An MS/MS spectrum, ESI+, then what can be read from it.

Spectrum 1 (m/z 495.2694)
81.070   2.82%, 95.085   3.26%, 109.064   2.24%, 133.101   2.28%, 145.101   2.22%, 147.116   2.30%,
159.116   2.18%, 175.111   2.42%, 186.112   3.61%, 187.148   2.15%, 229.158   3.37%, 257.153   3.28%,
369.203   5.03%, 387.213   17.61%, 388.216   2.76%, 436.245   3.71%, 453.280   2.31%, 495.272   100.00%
Likely formula C28H40O6 ([M+Na]+, ion C28H40NaO6+). Observed at 326 s.
Peak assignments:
m/z 81.070 C6H9+
m/z 95.085 C7H11+
m/z 109.064 C7H9O+
m/z 133.101 C10H13+
m/z 145.101 C11H13+
m/z 147.116 C11H15+
m/z 159.116 C12H15+
m/z 175.111 C12H15O+
m/z 187.148 C14H19+
m/z 229.158 C16H21O+
m/z 257.153 C17H21O2+
m/z 369.203 C21H30NaO4+
m/z 387.213 C21H32NaO5+
m/z 495.272 precursor

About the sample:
Sample origin: Alternaria
Instrument: Q Exactive
Preparation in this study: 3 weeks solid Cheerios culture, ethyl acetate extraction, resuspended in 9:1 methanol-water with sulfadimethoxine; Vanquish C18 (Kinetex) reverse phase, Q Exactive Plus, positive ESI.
Extract: ethyl acetate
Time: 3 weeks
Material: fungal culture extract
Method: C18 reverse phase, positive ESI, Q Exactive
Study: Chemical and Genetic Fungal Diversity
Tags: LCMS, ALTERNARIA
